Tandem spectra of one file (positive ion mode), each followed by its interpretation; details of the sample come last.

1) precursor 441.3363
69.0702 ... 34 C5H9+, 81.0700 ... 45 C6H9+, 95.0855 ... 60 C7H11+, 107.0855 ... 43 C8H11+, 109.1012 ... 54 C8H13+, 121.1012 ... 34, 133.1010 ... 29, 135.1168 ... 34, 137.1325 ... 30 C10H17+, 147.1167 ... 30, 155.1430 ... 47, 173.0960 ... 34, 423.3254 ... 36 C29H43O2+, 441.3376 ... 100 precursor
Annotation: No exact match. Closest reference: 24-oxocholesterol (LMST01010133), CC(C)C(=O)CCC(C)C1CCC2C3CC=C4CC(O)CCC4(C)C3CCC12C ([M+H-H2O]+ 383.3308), shifted by +58.0055 (+C2H2O2). That gives C29H45O3+. The scaffold is a hypothesis. Elutes at 350 s.

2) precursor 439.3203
95.0855 ... 56 C7H11+, 107.0855 ... 43 C8H11+, 109.1012 ... 46 C8H13+, 119.0855 ... 35 C9H11+, 121.1011 ... 43, 133.1011 ... 36, 175.1481 ... 44 C13H19+, 187.1480 ... 69 C14H19+, 201.1637 ... 36 C15H21+, 219.1743 ... 47 C15H23O+, 311.0549 ... 40, 383.1123 ... 53, 393.3153 ... 100 C28H41O+, 439.3169 ... 95 precursor
Annotation: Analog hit: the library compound | C=C(C)C1CCC2(C(=O)O)CCC3(C)C(CCC4C5(C)CCC(=O)C(C)(C)C5C(O)CC43C)C12 | [M+H-H2O]+ | delta -14.0157 | -CH2. That gives C29H43O3+. Treat the relationship as a lead only. Elutes at 350 s.

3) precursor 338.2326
55.0548 ... 25 C4H7+, 80.0497 ... 16 C5H6N+, 81.0701 ... 5 C6H9+, 83.0857 ... 100 C6H11+, 111.0805 ... 6 C7H11O+, 115.1118 ... 49 C7H15O+, 124.0393 ... 20 C6H6NO2+, 178.1226 ... 14 C11H16NO+, 204.1020 ... 16, 222.1125 ... 21 C12H16NO3+, 278.2115 ... 17 C17H28NO2+, 288.1957 ... 8 C18H26NO2+, 306.2061 ... 10 C18H28NO3+, 338.2347 ... 18 precursor
Annotation: Ion C19H32NO4+, likely [M+H]+ of C19H31NO4; structure open. Estimated probability 0.98. Elutes at 351 s.

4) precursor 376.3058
60.0448 ... 4 C2H6NO+, 72.0447 ... 38 C3H6NO+, 74.0603 ... 9 C3H8NO+, 76.0395 ... 11 C2H6NO2+, 88.0394 ... 13 C3H6NO2+, 114.0549 ... 4 C5H8NO2+, 118.0498 ... 100 C4H8NO3+, 282.2790 ... 8 C18H36NO+, 310.2737 ... 8 C19H36NO2+, 312.2893 ... 7 C19H38NO2+, 322.2740 ... 4 C20H36NO2+, 340.2846 ... 13 C20H38NO3+, 358.2951 ... 16 C20H40NO4+, 376.3057 ... 41 precursor
Annotation: Ion C20H42NO5+, likely [M+H]+ of C20H41NO5; structure open. Class: Carboxylic acids and derivatives. Estimated probability 1.00. Elutes at 351 s.
Candidates for C20H41NO5 [M+H]+, with the chance of each: CCCCCCCCCCCCCCC(O)C(O)C(CO)NCC(=O)O (in silico) (0.19) | other (0.81)

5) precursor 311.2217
55.0547 ... 55 C4H7+, 57.0340 ... 33, 57.0704 ... 46 C4H9+, 67.0546 ... 15 C5H7+, 69.0702 ... 92 C5H9+, 71.0858 ... 33 C5H11+, 81.0700 ... 22 C6H9+, 83.0857 ... 100 C6H11+, 85.1013 ... 15 C6H13+, 95.0855 ... 17 C7H11+, 97.1012 ... 80 C7H13+, 111.1168 ... 24 C8H15+, 121.1011 ... 16, 135.1167 ... 13
Annotation: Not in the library, but it fragments like FA 18:2;O offset by +13.9793 = +O -H2. That gives C18H30O4 ([M+H]+). The scaffold is a hypothesis. Elutes at 352 s.

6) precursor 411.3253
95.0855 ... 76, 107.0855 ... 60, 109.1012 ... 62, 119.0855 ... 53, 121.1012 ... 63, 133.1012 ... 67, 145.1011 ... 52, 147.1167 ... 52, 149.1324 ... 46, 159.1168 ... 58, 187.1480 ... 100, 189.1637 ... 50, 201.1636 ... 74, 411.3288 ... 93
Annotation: No annotation. Elutes at 353 s.

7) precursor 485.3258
81.0701 ... 21 C6H9+, 95.0856 ... 29 C7H11+, 105.0700 ... 18 C8H9+, 107.0855 ... 26 C8H11+, 109.1012 ... 24 C8H13+, 119.0855 ... 25 C9H11+, 121.1012 ... 26, 133.1010 ... 21, 145.1012 ... 22, 147.1168 ... 20, 175.1485 ... 17 C13H19+, 187.1481 ... 40 C14H19+, 467.3124 ... 20, 485.3275 ... 100 precursor
Annotation: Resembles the [M+H-H2O]+ spectrum of Asiatic Acid (CC1CCC2(C(=O)O)CCC3(C)C(=CCC4C5(C)CC(O)C(O)C(C)(CO)C5CCC43C)C2C1C, m/z 471.3469); the precursor differs by +O -H2. That gives C30H45O5+. Most simply CH2 oxidized to a carbonyl, position undetermined. The link is tentative. Elutes at 357 s.

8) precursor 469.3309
81.0700 ... 53 C6H9+, 93.0699 ... 46 C7H9+, 95.0856 ... 92 C7H11+, 107.0854 ... 68 C8H11+, 109.1012 ... 69 C8H13+, 119.0856 ... 75 C9H11+, 121.1011 ... 90, 133.1010 ... 73, 147.1169 ... 56, 159.1168 ... 51, 173.1325 ... 46, 175.1481 ... 68 C13H19+, 189.1635 ... 49 C14H21+, 451.3222 ... 100 C30H43O3+
Annotation: [M+H]+ of C30H44O4; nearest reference C12CCC3(C)C(C(=O)CC4=C5CC(C)(C(=O)O)CCC5(C)CCC43C)C1(C)CCC(=O)C2(C)C, or a close isomer. Elutes at 358 s.

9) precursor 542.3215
67.0546 ... 8 C5H7+, 69.0702 ... 9 C5H9+, 81.0701 ... 12 C6H9+, 83.0857 ... 6 C6H11+, 86.0965 ... 37 C5H12N+, 95.0856 ... 11 C7H11+, 109.1011 ... 6 C8H13+, 146.9818 ... 100 C2H5NaO4P+, 337.2738 ... 32 C21H37O3+, 359.2553 ... 6 C21H36NaO3+, 483.2485 ... 38 C23H41NaO7P+, 542.3177 ... 13 precursor
Annotation: Ion C26H50NNaO7P+, likely [M+Na]+ of C26H50NO7P; structure open. Class: Glycerophospholipids. Estimated probability 0.97. Elutes at 358 s.

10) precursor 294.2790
55.0547 ... 15 C4H7+, 67.0546 ... 21 C5H7+, 68.0498 ... 13 C4H6N+, 69.0702 ... 33 C5H9+, 79.0545 ... 14 C6H7+, 81.0701 ... 28 C6H9+, 83.0857 ... 19 C6H11+, 86.0602 ... 100 C4H8NO+, 95.0856 ... 36 C7H11+, 97.1012 ... 15 C7H13+, 105.0699 ... 13 C8H9+, 109.1012 ... 20 C8H13+, 264.2687 ... 14 C18H34N+, 294.2792 ... 79 precursor
Annotation: The ion is C19H36NO+. Estimated probability 0.99. Elutes at 361 s.

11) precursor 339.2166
69.0702 ... 31 C5H9+, 71.0858 ... 44 C5H11+, 81.0700 ... 34 C6H9+, 83.0857 ... 30 C6H11+, 95.0856 ... 36 C7H11+, 99.0804 ... 41 C6H11O+, 107.0856 ... 33 C8H11+, 109.1012 ... 25 C8H13+, 151.1118 ... 100 C10H15O+, 191.1065 ... 67 C12H15O2+, 209.1170 ... 33 C12H17O3+, 261.1847 ... 51, 289.1798 ... 82, 307.1902 ... 52
Annotation: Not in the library, but it fragments like FA 18:3;O offset by +43.9898 = +CO2. That gives C19H30O5 ([M+H]+). The scaffold is a hypothesis. Elutes at 361 s.

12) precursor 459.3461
69.0702 ... 58 C5H9+, 81.0700 ... 75 C6H9+, 83.0856 ... 50 C6H11+, 93.0699 ... 46 C7H9+, 95.0855 ... 100 C7H11+, 105.0699 ... 62 C8H9+, 107.0855 ... 62 C8H11+, 109.1012 ... 82 C8H13+, 119.0854 ... 40 C9H11+, 121.1011 ... 50, 133.1011 ... 54, 135.1167 ... 44, 137.1325 ... 42 C10H17+, 441.3372 ... 43 C29H45O3+
Annotation: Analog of Ergosterol peroxide (CC(C)C(C)C=CC(C)C1CCC2C1(C)CCC1C23C=CC2(CC(O)CCC12C)OO3); mass difference +30.0106, +CH2O. So [M+H]+ of C29H46O4. The link is tentative. Elutes at 363 s.

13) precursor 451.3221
95.0855 ... 34 C7H11+, 107.0855 ... 41 C8H11+, 119.0855 ... 66 C9H11+, 121.1011 ... 38, 133.1011 ... 38, 163.1480 ... 46 C12H19+, 175.1481 ... 90 C13H19+, 177.1636 ... 37 C13H21+, 187.1480 ... 49 C14H19+, 189.1636 ... 46 C14H21+, 201.1635 ... 69 C15H21+, 229.1587 ... 42 C16H21O+, 405.3151 ... 100 C29H41O+, 451.3206 ... 84 precursor
Annotation: The ion is C30H43O3+. Class: Prenol lipids. Estimated probability 1.00. Elutes at 363 s.

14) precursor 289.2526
81.0700 ... 12 C6H9+, 95.0855 ... 19 C7H11+, 107.0855 ... 9 C8H11+, 109.1012 ... 14 C8H13+, 119.0855 ... 8 C9H11+, 121.1011 ... 12, 123.1167 ... 8, 135.1167 ... 8, 147.1168 ... 7, 149.1325 ... 9, 161.1324 ... 7, 163.1481 ... 8 C12H19+, 271.2420 ... 17 C20H31+, 289.2524 ... 100 precursor
Annotation: Ion C20H33O+, likely [M+H]+ of C20H32O; structure open. Estimated probability 0.81. Elutes at 366 s.

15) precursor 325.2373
67.0546 ... 52 C5H7+, 69.0702 ... 56 C5H9+, 71.0858 ... 57 C5H11+, 81.0700 ... 67 C6H9+, 83.0856 ... 75 C6H11+, 93.0699 ... 45 C7H9+, 95.0855 ... 73 C7H11+, 97.1012 ... 50 C7H13+, 99.0804 ... 45 C6H11O+, 107.0855 ... 44 C8H11+, 109.1011 ... 68 C8H13+, 121.1012 ... 46, 275.2005 ... 64, 293.2109 ... 100
Annotation: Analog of FA 18:3;O; mass difference +30.0106, +CH2O. That gives C19H32O4 ([M+H]+). Treat the relationship as a lead only. Elutes at 367 s.

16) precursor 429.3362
69.0702 ... 9 C5H9+, 81.0700 ... 18 C6H9+, 93.0699 ... 9 C7H9+, 95.0855 ... 18 C7H11+, 107.0856 ... 11 C8H11+, 109.1011 ... 11 C8H13+, 121.1011 ... 9, 123.1168 ... 100, 125.0961 ... 11 C8H13O+, 135.1167 ... 13, 141.1273 ... 20 C9H17O+, 159.1169 ... 9, 271.2053 ... 13 C19H27O+, 429.3395 ... 31 precursor
Annotation: Ion C28H45O3+, likely [M+H]+ of C28H44O3; structure open. Class: Steroids and steroid derivatives. Estimated probability 0.83. Elutes at 373 s.

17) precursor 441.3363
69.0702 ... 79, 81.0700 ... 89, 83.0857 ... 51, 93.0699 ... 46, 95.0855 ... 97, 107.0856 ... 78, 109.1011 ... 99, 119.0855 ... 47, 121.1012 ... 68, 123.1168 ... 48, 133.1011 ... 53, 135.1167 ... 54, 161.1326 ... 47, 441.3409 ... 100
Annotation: No confident match or formula. Elutes at 374 s.

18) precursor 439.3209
81.0700 ... 68 C6H9+, 95.0855 ... 100 C7H11+, 107.0855 ... 79 C8H11+, 109.1012 ... 97 C8H13+, 119.0855 ... 72 C9H11+, 121.1012 ... 71, 133.1011 ... 64, 135.1167 ... 57, 145.1010 ... 55, 147.1168 ... 53, 159.1168 ... 55, 175.1481 ... 56 C13H19+, 187.1482 ... 46 C14H19+, 201.1636 ... 50 C15H21+
Annotation: The ion is C29H43O3+. Estimated probability 0.99. Elutes at 375 s.

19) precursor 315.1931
57.0340 ... 3 C3H5O+, 57.0704 ... 8 C4H9+, 69.0702 ... 4 C5H9+, 71.0859 ... 5 C5H11+, 81.0700 ... 5 C6H9+, 83.0858 ... 4 C6H11+, 85.1014 ... 3 C6H13+, 95.0855 ... 8 C7H11+, 107.0856 ... 4 C8H11+, 109.1012 ... 4 C8H13+, 121.1011 ... 3, 269.2487 ... 4, 273.1485 ... 5, 315.1937 ... 100 precursor
Annotation: The ion is C18H28NaO3+. This ion alone may not settle the call. Estimated probability 0.94. Elutes at 375 s.

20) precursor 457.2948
69.0702 ... 66 C5H9+, 81.0701 ... 72 C6H9+, 83.0857 ... 47 C6H11+, 93.0700 ... 47 C7H9+, 95.0856 ... 100 C7H11+, 107.0855 ... 70 C8H11+, 109.1012 ... 85 C8H13+, 119.0856 ... 46 C9H11+, 121.1012 ... 71, 123.1168 ... 44, 133.1012 ... 56, 135.1167 ... 54, 147.1168 ... 45, 337.2740 ... 45 C21H37O3+
Annotation: The ion is C28H41O5+. Estimated probability 0.95. Elutes at 377 s.

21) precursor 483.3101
93.0698 ... 23 C7H9+, 95.0855 ... 30 C7H11+, 107.0856 ... 30 C8H11+, 109.1013 ... 26 C8H13+, 119.0857 ... 22 C9H11+, 121.1011 ... 26, 133.1009 ... 21, 135.1167 ... 21, 173.1323 ... 21, 175.1483 ... 29 C13H19+, 189.1635 ... 23 C14H21+, 201.1271 ... 23 C14H17O+, 437.3047 ... 96 C29H41O3+, 483.3097 ... 100 precursor
Annotation: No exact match. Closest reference: a known compound, CC1(C(=O)O)CCC2(C)CCC3(C)C(=C2C1)CC(=O)C1C2(C)CCC(=O)C(C)(C)C2CCC13C ([M+H]+ 469.3312), shifted by +13.9793 (+O -H2). Ion C30H43O5+, neutral C30H42O5. The scaffold is a hypothesis. Elutes at 378 s.

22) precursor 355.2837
67.0546 ... 52 C5H7+, 69.0702 ... 45 C5H9+, 81.0701 ... 87 C6H9+, 93.0700 ... 54 C7H9+, 95.0855 ... 100 C7H11+, 107.0854 ... 62 C8H11+, 109.1012 ... 66 C8H13+, 119.0854 ... 47 C9H11+, 121.1011 ... 55, 123.1167 ... 39, 133.1012 ... 53, 135.1167 ... 43, 147.1166 ... 47, 161.1322 ... 42
Annotation: The ion is C21H39O4+. Estimated probability 1.00. Elutes at 382 s.

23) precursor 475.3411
69.0702 ... 21 C5H9+, 81.0701 ... 24 C6H9+, 83.0857 ... 18 C6H11+, 93.0700 ... 12 C7H9+, 95.0855 ... 31 C7H11+, 97.1012 ... 12 C7H13+, 107.0855 ... 19 C8H11+, 109.1012 ... 27 C8H13+, 119.0855 ... 14 C9H11+, 121.1012 ... 20, 133.1012 ... 15, 135.1168 ... 13, 147.1168 ... 13, 475.3408 ... 100 precursor
Annotation: The ion is C29H47O5+. This ion alone may not settle the call. Estimated probability 0.96. Elutes at 383 s.

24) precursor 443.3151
69.0702 ... 100 C5H9+, 81.0700 ... 69 C6H9+, 83.0856 ... 50 C6H11+, 93.0699 ... 36 C7H9+, 95.0855 ... 78 C7H11+, 105.0699 ... 35 C8H9+, 107.0854 ... 52 C8H11+, 109.1012 ... 73 C8H13+, 121.1011 ... 46, 123.1167 ... 34, 133.1010 ... 38, 147.1170 ... 34, 159.1168 ... 35, 425.3510 ... 37
Annotation: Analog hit: Ergosterol peroxide | CC(C)C(C)C=CC(C)C1CCC2C1(C)CCC1C23C=CC2(CC(O)CCC12C)OO3 | [M+H]+ | delta +13.9793 | +O -H2. So [M+H]+ of C28H42O4. Reads as CH2 oxidized to a carbonyl. Treat the relationship as a lead only. Elutes at 383 s.

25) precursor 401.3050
81.0701 ... 19 C6H9+, 95.0855 ... 12 C7H11+, 107.0856 ... 10 C8H11+, 109.1011 ... 10 C8H13+, 113.0961 ... 10 C7H13O+, 121.1011 ... 11, 133.1012 ... 14, 135.1167 ... 12, 147.1167 ... 12, 157.1012 ... 13 C12H13+, 159.1170 ... 12, 175.1117 ... 11 C12H15O+, 383.2950 ... 13 C26H39O2+, 401.3054 ... 100 precursor
Annotation: The ion is C26H41O3+. Class: Steroids and steroid derivatives. Estimated probability 1.00. Elutes at 385 s.

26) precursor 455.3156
81.0701 ... 60 C6H9+, 93.0700 ... 46 C7H9+, 95.0855 ... 100 C7H11+, 107.0856 ... 72 C8H11+, 109.1012 ... 88 C8H13+, 119.0855 ... 69 C9H11+, 121.1012 ... 79, 133.1011 ... 55, 135.1167 ... 57, 145.1011 ... 48, 147.1168 ... 72, 159.1168 ... 55, 161.1327 ... 50, 189.1638 ... 55 C14H21+
Annotation: The ion is C29H43O4+. Estimated probability 1.00. Elutes at 385 s.

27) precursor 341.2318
55.0548 ... 25 C4H7+, 83.0856 ... 100 C6H11+, 93.0699 ... 30 C7H9+, 95.0855 ... 36 C7H11+, 109.1012 ... 38 C8H13+, 111.0804 ... 84 C7H11O+, 137.0960 ... 39 C9H13O+, 139.0753 ... 55 C8H11O2+, 153.1273 ... 28 C10H17O+, 157.0860 ... 60 C8H13O3+, 179.1066 ... 23 C11H15O2+, 189.1120 ... 90 C9H17O4+, 291.1953 ... 35 C18H27O3+, 309.2056 ... 29 C18H29O4+
Annotation: The ion is C19H33O5+. Estimated probability 0.98. Elutes at 385 s.

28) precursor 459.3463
69.0703 ... 44 C5H9+, 81.0701 ... 76 C6H9+, 93.0700 ... 37 C7H9+, 95.0856 ... 84 C7H11+, 107.0856 ... 49 C8H11+, 109.1013 ... 81 C8H13+, 121.1012 ... 46, 133.1012 ... 43, 135.1168 ... 44, 147.1170 ... 37, 399.3262 ... 45, 415.3208 ... 52, 441.3380 ... 54, 459.3503 ... 100 precursor
Annotation: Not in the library, but it fragments like Ergosterol peroxide (CC(C)C(C)C=CC(C)C1CCC2C1(C)CCC1C23C=CC2(CC(O)CCC12C)OO3) offset by +30.0106 = +CH2O. Likely C29H46O4, observed as [M+H]+. The link is tentative. Elutes at 387 s.

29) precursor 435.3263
95.0856 ... 23 C7H11+, 107.0856 ... 20 C8H11+, 109.1012 ... 17 C8H13+, 119.0856 ... 17 C9H11+, 121.1012 ... 24, 133.1012 ... 25, 149.1325 ... 15, 163.1482 ... 21 C12H19+, 175.1482 ... 28 C13H19+, 177.1638 ... 28 C13H21+, 189.1638 ... 15 C14H21+, 201.1637 ... 21 C15H21+, 389.3206 ... 21 C29H41+, 435.3259 ... 100 precursor
Annotation: The ion is C30H43O2+. Estimated probability 0.97. Elutes at 389 s.

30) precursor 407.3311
81.0701 ... 23 C6H9+, 95.0856 ... 26 C7H11+, 107.0856 ... 16 C8H11+, 109.1013 ... 16 C8H13+, 119.0856 ... 13 C9H11+, 121.1013 ... 13, 145.1012 ... 15, 147.1168 ... 15, 149.1325 ... 32, 163.1482 ... 48 C12H19+, 187.1482 ... 60 C14H19+, 201.1638 ... 20 C15H21+, 283.2058 ... 21 C20H27O+, 407.3321 ... 100 precursor
Annotation: The ion is C29H43O+. Class: Prenol lipids. Estimated probability 0.94. Elutes at 389 s.

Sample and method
Source given for the study: environmental samples
Mass spectrometer: Q Exactive
Method: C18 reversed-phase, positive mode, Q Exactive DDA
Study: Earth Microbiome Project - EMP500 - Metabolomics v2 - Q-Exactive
